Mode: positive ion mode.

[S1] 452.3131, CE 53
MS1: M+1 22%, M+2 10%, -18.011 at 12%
Mid [10-30%]: 70.0653 [C4H8N+] / 93.0449 [C5H5N2+] / 95.0605 [C5H7N2+] / 100.1122 [C6H14N+] / 156.0771 [C6H10N3O2+] / 210.1494 [C12H20NO2+] / 406.3076 [C23H40N3O3+ loss of CH2O2]
High [30-70%]: 83.0605 [C4H7N2+]
Top [70-100%]: 110.0715 [C5H8N3+] / 452.3130 [C24H42N3O5+ (precursor)]
Call: Best formula C24H41N3O5 as [M+H]+; not identified further. Elutes at 4.7 min.

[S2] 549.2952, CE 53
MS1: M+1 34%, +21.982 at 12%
High [30-70%]: 70.0653 [C4H8N+] / 86.0965 [C5H12N+] / 91.0545 [C7H7+] / 100.0759 [C5H10NO+] / 116.0708 [C5H10NO2+] / 120.0811 [C8H10N+] / 259.1657 [C12H23N2O4+] / 287.1607 [C13H23N2O5+]
Top [70-100%]: 146.0815 [C6H12NO3+] / 263.1396 [C14H19N2O3+]
Call: C27H41N4O8+; most likely C27H40N4O8 as [M+H]+. No structure assigned. Likely class: Carboxylic acids and derivatives. Elutes at 4.7 min.

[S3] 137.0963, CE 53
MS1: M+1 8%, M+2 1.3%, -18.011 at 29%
Mid [10-30%]: 69.0338 [C4H5O+ loss of C5H8] / 109.1016 [C8H13+ loss of CO]
High [30-70%]: 69.0701 [C5H9+ loss of C4H4O] / 79.0544 [C6H7+ loss of C3H6O] / 81.0700 [C6H9+ loss of C3H4O] / 91.0544 [C7H7+ loss of C2H6O] / 95.0493 [C6H7O+ loss of C3H6] / 95.0859 [C7H11+ loss of C2H2O] / 137.0965 [C9H13O+ (precursor)]
Top [70-100%]: 67.0544 [C5H7+ loss of C4H6O]
Call: Composition C9H13O+; not identified further. Elutes at 4.7 min.

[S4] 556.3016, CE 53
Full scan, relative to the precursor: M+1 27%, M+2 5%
Low [0-10%]: 56.0498 [C3H6N+]
Mid [10-30%]: 74.0602 [C3H8NO+] / 86.0965 [C5H12N+] / 116.0708 [C5H10NO2+] / 209.0925 [C10H13N2O3+] / 214.1275 / 227.1032 [C10H15N2O4+]
High [30-70%]: 72.0810 [C4H10N+]
Top [70-100%]: 70.0653 [C4H8N+] / 213.1239 [C10H17N2O3+]
Call: C25H42N5O9+; most likely C25H41N5O9 as [M+H]+. No structure assigned. Likely class: Polypeptides. Elutes at 4.7 min.
Structure candidates for C25H41N5O9 [M+H]+, most likely first: CC(=O)NC(C(=O)NC(C(=O)NC(C(=O)N1CCCC1C(=O)N1CCCC1C(=O)O)C(C)C)C(C)O)C(C)O (in silico) (0.20) | none of these (0.80)

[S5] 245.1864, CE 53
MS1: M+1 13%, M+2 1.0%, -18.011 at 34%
Low [0-10%]: 69.0701 / 79.0544 / 87.0998 / 91.0544 / 132.1022 / 199.1810 / 226.1806 / 245.1864 [C12H25N2O3+ (precursor)]
Top [70-100%]: 86.0966 [C5H12N+ loss of C7H13NO3]
Call: Composition C12H25N2O3+; not identified further. Likely class: Carboxylic acids and derivatives. Elutes at 4.8 min.

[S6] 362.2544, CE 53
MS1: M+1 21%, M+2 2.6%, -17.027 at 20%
High [30-70%]: 70.0653 / 93.0700 [C7H9+] / 95.0493 [C6H7O+] / 95.0857 [C7H11+]
Top [70-100%]: 67.0544 [C5H7+] / 79.0544 [C6H7+] / 81.0700 [C6H9+] / 91.0544 [C7H7+] / 291.1960 [C18H27O3+ loss of H9NO3] / 309.2065 [C18H29O4+ loss of 2 H2O + NH3]
Call: Composition C18H36NO6+; not identified further. Elutes at 4.8 min.

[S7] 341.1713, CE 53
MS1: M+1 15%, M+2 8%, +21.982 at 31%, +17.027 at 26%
Mid [10-30%]: 67.0544 [C5H7+] / 81.0700 [C6H9+] / 91.0544 [C7H7+] / 112.0760 [C6H10NO+] / 229.1553 [C11H21N2O3+ loss of C5H4O3]
High [30-70%]: 116.0708 [C5H10NO2+] / 182.0817 [C9H12NO3+ loss of C7H13NO3]
Top [70-100%]: 70.0653 [C4H8N+] / 86.0966 [C5H12N+] / 341.1731 [C16H25N2O6+ (precursor)]
Call: Composition C16H25N2O6+; not identified further. Elutes at 4.8 min.

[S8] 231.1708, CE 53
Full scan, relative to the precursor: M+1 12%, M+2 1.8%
Low [0-10%]: 69.0701 / 81.0337 [C5H5O+ loss of C6H18N2O2] / 87.0999 / 91.0544 [C7H7+ loss of C4H16N2O3] / 132.1022 [C6H14NO2+ loss of C5H9NO] / 185.1655
Mid [10-30%]: 186.0920 / 231.1710 [C11H23N2O3+ (precursor)]
Top [70-100%]: 72.0810 [C4H10N+ loss of C7H13NO3] / 86.0966 [C5H12N+ loss of C6H11NO3]
Call: Composition C11H23N2O3+; not identified further. Likely class: Carboxylic acids and derivatives. Elutes at 4.9 min.

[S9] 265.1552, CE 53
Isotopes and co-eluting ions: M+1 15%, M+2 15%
Low [0-10%]: 121.0843 / 219.1353
Mid [10-30%]: 67.0545 [C5H7+ loss of C9H14N2O3] / 91.0544 [C7H7+ loss of C7H14N2O3] / 103.0544 [C8H7+ loss of C6H14N2O3] / 166.0867 [C9H12NO2+ loss of C5H9NO] / 229.1435 / 265.1541 [C14H21N2O3+ (precursor)]
Top [70-100%]: 72.0810 [C4H10N+ loss of C10H11NO3] / 120.0810 [C8H10N+ loss of C6H11NO3]
Call: Composition C14H21N2O3+; not identified further. Likely class: Carboxylic acids and derivatives. Elutes at 4.9 min.

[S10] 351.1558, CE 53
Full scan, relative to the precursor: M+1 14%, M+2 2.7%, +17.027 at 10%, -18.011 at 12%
Mid [10-30%]: 67.0545 [C5H7+] / 79.0544 [C6H7+] / 86.0966 [C5H12N+] / 91.0544 [C7H7+] / 95.0493 [C6H7O+] / 120.0812 [C8H10N+] / 192.1025 [C11H14NO2+ loss of C6H9NO4] / 309.1447 [C15H21N2O5+ loss of C2H2O]
Top [70-100%]: 84.0810 [C5H10N+] / 351.1558 [C17H23N2O6+ (precursor)]
Call: Best ion formula, uncertain: C17H23N2O6+. Elutes at 4.9 min.
Structure candidates for C17H22N2O6 [M+H]+, most likely first: CCOC(=O)N1CCC(N2CC34C=CC(O3)C(C(=O)O)C4C2=O)CC1 (0.10) | none of these (0.90)

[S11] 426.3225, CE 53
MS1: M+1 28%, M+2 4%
Mid [10-30%]: 79.0544 [C6H7+] / 91.0544 [C7H7+] / 105.0701 [C8H9+] / 213.1239 / 374.2774 / 389.1713
High [30-70%]: 70.0653 / 356.2670 / 373.2742 [C24H37O3+ loss of 2 H2O + NH3]
Top [70-100%]: 355.2635 [C24H35O2+ loss of H9NO3]
Call: Composition C24H44NO5+; not identified further. Likely class: Steroids and steroid derivatives. Elutes at 4.9 min.

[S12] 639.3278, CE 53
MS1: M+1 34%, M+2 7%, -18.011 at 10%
High [30-70%]: 86.0966 [C5H12N+] / 218.1028 [C9H16NO5+] / 265.1554 [C14H21N2O3+] / 295.1657 [C15H23N2O4+] / 323.1607 [C16H23N2O5+] / 470.2295 [C27H34O7+•]
Top [70-100%]: 70.0653 [C4H8N+] / 116.0708 [C5H10NO2+] / 120.0810 [C8H10N+] / 263.1396 [C14H19N2O3+]
Call: C30H47N4O11+; most likely C30H46N4O11 as [M+H]+. No structure assigned. Likely class: Carboxylic acids and derivatives. Elutes at 4.9 min.
Structure candidates for C30H46N4O11 [M+H]+, most likely first: CCC(C)C(NC(=O)C(NCC(=O)C(O)C(O)C(O)CO)C(C)O)C(=O)NC(Cc1ccccc1)C(=O)N1CCCC1C(=O)O (in silico) (0.22) | none of these (0.78)

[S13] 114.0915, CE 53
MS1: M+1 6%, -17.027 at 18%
Low [0-10%]: 68.0499 [C4H6N+ loss of C2H6O] / 69.0337 [C4H5O+ loss of C2H7N] / 69.0701 [C5H9+ loss of CH3NO] / 70.0654 [C4H8N+ loss of C2H4O] / 71.0293 / 79.0543 [C6H7+ loss of H2O + NH3] / 96.0809 [C6H10N+ loss of H2O] / 97.0649 [C6H9O+ loss of NH3]
Mid [10-30%]: 86.0602 [C4H8NO+ loss of C2H4]
Top [70-100%]: 114.0916 [C6H12NO+ (precursor)]
Call: Composition C6H12NO+; not identified further. Elutes at 4.9 min.

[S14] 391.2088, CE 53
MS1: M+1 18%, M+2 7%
Mid [10-30%]: 81.0336 [C5H5O+] / 84.0809 [C5H10N+] / 91.0544 [C7H7+] / 196.0974 [C10H14NO3+ loss of C7H17NO5] / 214.1080 [C10H16NO4+ loss of C7H15NO4] / 356.1905 / 373.1974 [C17H29N2O7+ loss of H2O] / 391.2088 [C17H31N2O8+ (precursor)]
High [30-70%]: 70.0653 [C4H8N+]
Top [70-100%]: 355.1870 [C17H27N2O6+ loss of 2 H2O]
Call: C17H31N2O8+; most likely C17H30N2O8 as [M+H]+. No structure assigned. Likely class: Carboxylic acids and derivatives. Elutes at 4.9 min.
Structure candidates for C17H30N2O8 [M+H]+, most likely first: CC(C)CC(NC(=O)C1CCCN1CC(=O)C(O)C(O)C(O)CO)C(=O)O (in silico) (0.06) | CCC(C)C(NC(=O)C1CCCN1CC(=O)C(O)C(O)C(O)CO)C(=O)O (in silico) (0.05) | none of these (0.89)

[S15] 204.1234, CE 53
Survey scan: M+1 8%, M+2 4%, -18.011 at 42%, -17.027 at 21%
Low [0-10%]: 79.0544 [C6H7+ loss of C3H11NO4] / 128.0710 [C6H10NO2+ loss of C3H8O2] / 159.1206 / 204.1233 [C9H18NO4+ (precursor)]
Mid [10-30%]: 67.0544 [C5H7+ loss of C4H11NO4] / 81.0701 [C6H9+ loss of C3H9NO4] / 91.0544 [C7H7+ loss of C2H11NO4] / 98.0966 [C6H12N+ loss of C3H6O4]
Top [70-100%]: 86.0966 [C5H12N+ loss of C4H6O4] / 158.1180 [C8H16NO2+ loss of CH2O2]
Call: Composition C9H18NO4+; not identified further. Likely class: Carboxylic acids and derivatives. Elutes at 5.0 min.

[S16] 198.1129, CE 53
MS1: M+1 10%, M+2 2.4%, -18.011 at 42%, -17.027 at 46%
Mid [10-30%]: 79.0544 [C6H7+ loss of C4H9NO3] / 111.1170 [C8H15+ loss of C2HNO3]
High [30-70%]: 67.0545 [C5H7+ loss of C5H9NO3] / 69.0701 [C5H9+ loss of C5H7NO3] / 81.0337 [C5H5O+ loss of C5H11NO2] / 91.0544 [C7H7+ loss of C3H9NO3] / 95.0493 [C6H7O+ loss of C4H9NO2] / 96.0446 [C5H6NO+ loss of C5H10O2] / 198.1123 [C10H16NO3+ (precursor)]
Top [70-100%]: 152.1074 [C9H14NO+ loss of CH2O2]
Call: Composition C10H16NO3+; not identified further. Elutes at 5.0 min.

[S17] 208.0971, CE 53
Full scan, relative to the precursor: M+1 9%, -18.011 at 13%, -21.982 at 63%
High [30-70%]: 95.0493 [C6H7O+ loss of C5H7NO2] / 107.0857 [C8H11+ loss of C3H3NO3] / 134.0968 [C9H12N+ loss of C2H2O3] / 149.0965 [C10H13O+ loss of CHNO2] / 162.0916 [C10H12NO+ loss of CH2O2] / 208.0967 [C11H14NO3+ (precursor)]
Top [70-100%]: 79.0544 [C6H7+ loss of C5H7NO3] / 89.0598 / 91.0544 [C7H7+ loss of C4H7NO3] / 131.0858 [C10H11+ loss of CH3NO3]
Call: C11H14NO3+; most likely C11H13NO3 as [M+H]+. No structure assigned. Elutes at 5.0 min.
Structure candidates for C11H13NO3 [M+H]+, most likely first: N-acetylphenylalanine, CC(=O)NC(Cc1ccccc1)C(=O)O (0.17) | none of these (0.83)

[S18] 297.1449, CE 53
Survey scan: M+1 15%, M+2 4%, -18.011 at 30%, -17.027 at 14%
Mid [10-30%]: 67.0544 [C5H7+] / 70.0653 [C4H8N+]
High [30-70%]: 150.0917 [C9H12NO+ loss of C5H9NO4] / 239.1395 [C12H19N2O3+ loss of C2H2O2] / 255.1342 [C12H19N2O4+ loss of C2H2O]
Top [70-100%]: 81.0337 [C5H5O+] / 84.0810 [C5H10N+] / 134.0967 [C9H12N+ loss of C5H9NO5] / 192.1020 [C11H14NO2+ loss of C3H7NO3] / 297.1450 [C14H21N2O5+ (precursor)]
Call: Composition C14H21N2O5+; not identified further. Elutes at 5.0 min.

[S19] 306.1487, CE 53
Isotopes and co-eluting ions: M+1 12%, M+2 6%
Low [0-10%]: 70.0653 [C4H8N+] / 85.0843 / 91.0544 / 133.0881 / 162.0914 / 180.1023
Mid [10-30%]: 61.0109 [C2H5S+] / 306.1493 [C12H24N3O4S+ (precursor)]
High [30-70%]: 84.0809 [C5H10N+]
Top [70-100%]: 132.0844 [C6H14NS+ loss of C6H10N2O4]
Call: Best ion formula, uncertain: C12H24N3O4S+. Elutes at 5.0 min.

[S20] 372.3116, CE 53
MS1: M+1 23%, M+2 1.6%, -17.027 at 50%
High [30-70%]: 79.0544 [C6H7+] / 95.0856 [C7H11+] / 182.1544 [C11H20NO+ loss of C10H22O3] / 245.2266 [C18H29+ loss of C3H13NO4] / 263.2374 [C18H31O+ loss of C3H11NO3] / 337.2123 / 355.2237
Top [70-100%]: 67.0544 [C5H7+] / 81.0700 [C6H9+] / 210.1493
Call: Composition C21H42NO4+; not identified further. Elutes at 5.0 min.

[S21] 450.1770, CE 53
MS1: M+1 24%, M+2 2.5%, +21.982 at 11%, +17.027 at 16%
High [30-70%]: 67.0545 [C5H7+] / 79.0544 [C6H7+] / 91.0544 [C7H7+] / 178.0867 [C10H12NO2+] / 324.1447 [C16H22NO6+ loss of C6H6O3] / 384.1442 [C21H22NO6+ loss of CH6O3] / 432.1650 [C22H26NO8+ loss of H2O] / 450.1760 [C22H28NO9+ (precursor)]
Top [70-100%]: 70.0653 [C4H8N+] / 84.0809 [C5H10N+]
Call: Ion C22H28NO9+; neutral C22H27NO9, RDBE 10; structure open. Elutes at 5.0 min.

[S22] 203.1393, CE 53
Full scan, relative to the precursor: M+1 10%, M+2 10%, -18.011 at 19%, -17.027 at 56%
Low [0-10%]: 69.0701 [C5H9+ loss of C4H10N2O3] / 70.0653 [C4H8N+ loss of C5H11NO3] / 79.0544 [C6H7+ loss of C3H12N2O3] / 87.0999 / 91.0544 [C7H7+ loss of C2H12N2O3] / 98.0602 [C5H8NO+ loss of C4H11NO2] / 98.0966 [C6H12N+ loss of C3H7NO3] / 203.1417 [C9H19N2O3+ (precursor)]
Mid [10-30%]: 158.1179 [C8H16NO2+ loss of CH3NO]
Top [70-100%]: 86.0966 [C5H12N+ loss of C4H7NO3]
Call: Composition C9H19N2O3+; not identified further. Elutes at 5.1 min.

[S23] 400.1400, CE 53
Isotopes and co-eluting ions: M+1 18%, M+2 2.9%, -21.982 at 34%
Mid [10-30%]: 91.0544 [C7H7+] / 237.1601 / 253.1553
High [30-70%]: 70.0653 [C4H8N+] / 72.0809 [C4H10N+] / 107.0493 [C7H7O+] / 123.0442 [C7H7O2+] / 220.1335 [C13H18NO2+ loss of C8H4O5] / 236.1285 [C13H18NO3+ loss of C8H4O4]
Top [70-100%]: 400.1388 [C21H22NO7+ (precursor)]
Call: Level 4: C21H22NO7+. Elutes at 5.1 min.

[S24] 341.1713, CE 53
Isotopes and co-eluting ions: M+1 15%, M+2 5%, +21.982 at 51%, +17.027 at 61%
Mid [10-30%]: 79.0544 [C6H7+] / 81.0337 [C5H5O+] / 86.0966 [C5H12N+] / 91.0544 [C7H7+] / 116.0708 [C5H10NO2+] / 323.1611 [C16H23N2O5+ loss of H2O]
High [30-70%]: 276.1234 [C15H18NO4+ loss of CH7NO2] / 324.1439 [C16H22NO6+ loss of NH3] / 341.1743 [C16H25N2O6+ (precursor)]
Top [70-100%]: 70.0653 [C4H8N+]
Call: C16H25N2O6+; most likely C16H24N2O6 as [M+H]+. No structure assigned. Elutes at 5.2 min.
Structure candidates for C16H24N2O6 [M+H]+, most likely first: Miridesap, O=C(O)C1CCCN1C(=O)CCCCC(=O)N1CCCC1C(=O)O (0.19) | none of these (0.81)

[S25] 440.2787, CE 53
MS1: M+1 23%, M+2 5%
High [30-70%]: 67.0545 [C5H7+] / 81.0701 [C6H9+] / 91.0544 [C7H7+] / 105.0701 [C8H9+] / 107.0857 [C8H11+] / 109.1014 [C8H13+] / 177.0551 [C10H9O3+] / 299.2586 [C18H35O3+ loss of C2H8NO4P] / 423.3628
Top [70-100%]: 95.0857 [C7H11+]
Call: lysophosphatidylethanolamine; LPE 15:0; C20H42NO7P; [M+H]+. Branching and the place of the chain on the backbone are not determined. Elutes at 5.2 min.

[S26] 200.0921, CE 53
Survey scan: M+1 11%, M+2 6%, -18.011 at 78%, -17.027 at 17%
Mid [10-30%]: 70.0654 [C4H8N+ loss of C5H6O4] / 72.0810 [C4H10N+ loss of C5H4O4] / 84.0810 [C5H10N+ loss of C4H4O4] / 153.1022 / 183.0658 [C9H11O4+ loss of NH3]
High [30-70%]: 81.0337 [C5H5O+ loss of C4H9NO3] / 100.0759 [C5H10NO+ loss of C4H4O3] / 155.0707 [C8H11O3+ loss of CH3NO] / 200.0920 [C9H14NO4+ (precursor)]
Top [70-100%]: 154.0865 [C8H12NO2+ loss of CH2O2]
Call: Composition C9H14NO4+; not identified further. Elutes at 5.2 min.

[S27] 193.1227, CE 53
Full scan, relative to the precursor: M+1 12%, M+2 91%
Mid [10-30%]: 67.0544 [C5H7+ loss of C7H10O2] / 79.0544 [C6H7+ loss of C6H10O2] / 104.0531 / 134.1048 / 144.0658 / 147.1172 [C11H15+ loss of CH2O2] / 193.1222 [C12H17O2+ (precursor)]
High [30-70%]: 91.0544 [C7H7+ loss of C5H10O2] / 105.0701 [C8H9+ loss of C4H8O2]
Top [70-100%]: 133.1015 [C10H13+ loss of C2H4O2]
Call: Composition C12H17O2+; not identified further. Elutes at 5.2 min.

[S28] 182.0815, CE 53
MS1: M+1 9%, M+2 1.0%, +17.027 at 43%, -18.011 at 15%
High [30-70%]: 67.0545 [C5H7+ loss of C4H5NO3] / 79.0544 [C6H7+ loss of C3H5NO3] / 81.0701 [C6H9+ loss of C3H3NO3] / 91.0544 [C7H7+ loss of C2H5NO3] / 93.0700 [C7H9+ loss of C2H3NO3] / 94.0653 [C6H8N+ loss of C3H4O3] / 95.0493 [C6H7O+ loss of C3H5NO2] / 164.0708 [C9H10NO2+ loss of H2O]
Top [70-100%]: 136.0760 [C8H10NO+ loss of CH2O2] / 182.0812 [C9H12NO3+ (precursor)]
Call: Composition C9H12NO3+; not identified further. Elutes at 5.2 min.

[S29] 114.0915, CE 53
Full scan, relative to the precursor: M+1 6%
Low [0-10%]: 67.0545 [C5H7+ loss of CH5NO] / 68.0497 [C4H6N+ loss of C2H6O] / 69.0337 [C4H5O+ loss of C2H7N] / 69.0701 [C5H9+ loss of CH3NO] / 70.0653 [C4H8N+ loss of C2H4O] / 79.0544 [C6H7+ loss of H2O + NH3] / 86.0602 [C4H8NO+ loss of C2H4] / 96.0809 [C6H10N+ loss of H2O] / 97.0651 [C6H9O+ loss of NH3]
Top [70-100%]: 114.0916 [C6H12NO+ (precursor)]
Call: Composition C6H12NO+; not identified further. Elutes at 5.3 min.

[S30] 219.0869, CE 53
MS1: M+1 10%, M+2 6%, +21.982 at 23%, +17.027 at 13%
Low [0-10%]: 71.0493 [C4H7O+ loss of C5H8O5] / 72.0809 / 73.0843 / 81.0338 / 99.0442 [C5H7O2+ loss of C4H8O4] / 111.0442 [C6H7O2+ loss of C3H8O4] / 128.0426 / 219.0863 [C9H15O6+ (precursor)]
High [30-70%]: 145.0498 [C6H9O4+ loss of C3H6O2]
Top [70-100%]: 127.0392 [C6H7O3+ loss of C3H8O3]
Call: C9H15O6+; most likely C9H14O6 as [M+H]+. No structure assigned. Elutes at 5.3 min.

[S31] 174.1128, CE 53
Mid [10-30%]: 68.0497 [C4H6N+ loss of C4H10O3] / 70.0653 [C4H8N+ loss of C4H8O3] / 85.0286 [C4H5O2+ loss of C4H11NO] / 86.0965 [C5H12N+ loss of C3H4O3] / 91.0544 [C7H7+ loss of CH9NO3] / 96.0446 [C5H6NO+ loss of C3H10O2] / 114.0552 [C5H8NO2+ loss of C3H8O] / 156.0658 / 156.1019 [C8H14NO2+ loss of H2O]
Top [70-100%]: 128.1072 [C7H14NO+ loss of CH2O2]
Call: C8H16NO3+; most likely C8H15NO3 as [M+H]+. No structure assigned. Elutes at 5.3 min.
Structure candidates for C8H15NO3 [M+H]+, most likely first: CC(=O)CC(C)NC(C)C(=O)O (0.07) | N-acetyl-l-leucine, CC(=O)NC(CC(C)C)C(=O)O (0.06) | 3-methyl-2-(2-oxopropylamino)butanoic acid, CC(=O)CNC(C(=O)O)C(C)C (0.05) | none of these (0.82)

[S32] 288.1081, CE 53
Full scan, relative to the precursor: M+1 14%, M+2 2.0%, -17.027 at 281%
Mid [10-30%]: 183.0657 [C9H11O4+ loss of C3H7NO3] / 193.0500 [C10H9O4+ loss of C2H9NO3] / 207.0655 [C11H11O4+ loss of CH7NO3] / 225.0762 [C11H13O5+ loss of CH5NO2] / 235.0603 [C12H11O5+ loss of 2 H2O + NH3] / 243.0868 [C11H15O6+ loss of CH3NO] / 272.0851
High [30-70%]: 165.0550 [C9H9O3+ loss of C3H9NO4] / 253.0711 [C12H13O6+ loss of H2O + NH3]
Top [70-100%]: 271.0817 [C12H15O7+ loss of NH3]
Call: C12H18NO7+; most likely C12H14O7 as [M+NH4]+. No structure assigned. Elutes at 5.3 min.

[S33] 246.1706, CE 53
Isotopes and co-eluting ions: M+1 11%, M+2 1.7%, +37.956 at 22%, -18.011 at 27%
Mid [10-30%]: 67.0544 [C5H7+ loss of C7H17NO4] / 79.0544 [C6H7+ loss of C6H17NO4] / 91.0543 [C7H7+ loss of C5H17NO4] / 105.0701 [C8H9+ loss of C4H15NO4] / 147.1170 [C11H15+ loss of CH9NO4] / 151.1121 [C10H15O+ loss of C2H9NO3] / 193.1229 [C12H17O2+ loss of 2 H2O + NH3] / 211.1333 [C12H19O3+ loss of H2O + NH3]
High [30-70%]: 133.1014 [C10H13+ loss of C2H11NO4]
Top [70-100%]: 86.0965
Call: Best ion formula, uncertain: C12H24NO4+. Elutes at 5.3 min.

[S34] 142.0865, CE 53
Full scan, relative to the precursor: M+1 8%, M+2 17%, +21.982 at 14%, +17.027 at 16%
Low [0-10%]: 124.0761 [C7H10NO+ loss of H2O]
Mid [10-30%]: 56.0498 [C3H6N+ loss of C4H6O2] / 72.0809 [C4H10N+ loss of C3H2O2] / 82.0653 [C5H8N+ loss of C2H4O2] / 83.0493 [C5H7O+ loss of C2H5NO] / 85.0762 / 98.0714
High [30-70%]: 112.0871 / 142.0866 [C7H12NO2+ (precursor)]
Top [70-100%]: 100.0758 [C5H10NO+ loss of C2H2O]
Call: Composition C7H12NO2+; not identified further. Elutes at 5.4 min.

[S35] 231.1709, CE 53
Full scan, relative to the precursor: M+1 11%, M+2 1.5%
Low [0-10%]: 84.0809 [C5H10N+ loss of C6H13NO3] / 86.0602 [C4H8NO+ loss of C7H15NO2] / 87.0998 / 91.0543 [C7H7+ loss of C4H16N2O3] / 214.1444 [C11H20NO3+ loss of NH3]
Mid [10-30%]: 81.0336 [C5H5O+ loss of C6H18N2O2] / 186.0919 / 231.1708 [C11H23N2O3+ (precursor)]
Top [70-100%]: 72.0809 [C4H10N+ loss of C7H13NO3] / 86.0965 [C5H12N+ loss of C6H11NO3]
Call: Composition C11H23N2O3+; not identified further. Likely class: Carboxylic acids and derivatives. Elutes at 5.4 min.

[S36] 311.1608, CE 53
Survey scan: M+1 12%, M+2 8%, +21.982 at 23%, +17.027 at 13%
Mid [10-30%]: 67.0545 [C5H7+] / 110.0603 [C6H8NO+] / 140.0709 [C7H10NO2+ loss of C8H13NO3] / 234.0765 [C12H12NO4+ loss of C3H11NO] / 276.0875
High [30-70%]: 70.0653 [C4H8N+] / 84.0809 [C5H10N+] / 138.0553 [C7H8NO2+ loss of C8H15NO3] / 180.0659 [C9H10NO3+ loss of C6H13NO2]
Top [70-100%]: 311.1605 [C15H23N2O5+ (precursor)]
Call: Best ion formula, uncertain: C15H23N2O5+. Elutes at 5.4 min.

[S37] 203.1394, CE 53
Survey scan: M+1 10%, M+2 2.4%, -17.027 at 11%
Low [0-10%]: 69.0701 [C5H9+ loss of C4H10N2O3] / 70.0653 / 87.0998 / 132.1022 [C6H14NO2+ loss of C3H5NO] / 142.0865 / 156.1024 / 157.1338 / 158.1180 [C8H16NO2+ loss of CH3NO] / 203.1402 [C9H19N2O3+ (precursor)]
Top [70-100%]: 86.0966 [C5H12N+ loss of C4H7NO3]
Call: C9H19N2O3+; most likely C9H18N2O3 as [M+H]+. No structure assigned. Likely class: Carboxylic acids and derivatives. Elutes at 5.5 min.
Structure candidates for C9H18N2O3 [M+H]+, most likely first: Ala-Ile, CCC(C)C(NC(=O)C(C)N)C(=O)O (0.23) | Ala-Leu, CC(C)CC(NC(=O)C(C)N)C(=O)O (0.04) | none of these (0.73)

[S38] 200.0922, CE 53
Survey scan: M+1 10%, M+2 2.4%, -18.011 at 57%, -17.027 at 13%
Mid [10-30%]: 70.0653 [C4H8N+ loss of C5H6O4] / 72.0810 [C4H10N+ loss of C5H4O4] / 82.0653 [C5H8N+ loss of C4H6O4] / 153.1022 / 155.0709 [C8H11O3+ loss of CH3NO] / 183.0656 [C9H11O4+ loss of NH3] / 200.0921 [C9H14NO4+ (precursor)]
High [30-70%]: 154.0866 [C8H12NO2+ loss of CH2O2]
Top [70-100%]: 81.0337 [C5H5O+ loss of C4H9NO3] / 100.0759 [C5H10NO+ loss of C4H4O3]
Call: Composition C9H14NO4+; not identified further. Elutes at 5.5 min.

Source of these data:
Study organism: Mus musculus
Instrument: Thermo Q Exactive Orbitrap
Preparation in this study: Stool homogenized in 50% acetonitrile, extracted with cold methanol containing labelled internal standards; 10 uL injected on HILIC (ZIC-pHILIC) LC-MS, Q Exactive Orbitrap, full scan with polarity switching, 85-1275 m/z; IDEOM processing.
Study design: Germ-free NOD mice were colonized with stool microbiota from human trial participants who did or did not respond to short-chain fatty acid biotherapy. Stool metabolomes of the pups were compared between mice receiving responder and non-responder microbiota.
Run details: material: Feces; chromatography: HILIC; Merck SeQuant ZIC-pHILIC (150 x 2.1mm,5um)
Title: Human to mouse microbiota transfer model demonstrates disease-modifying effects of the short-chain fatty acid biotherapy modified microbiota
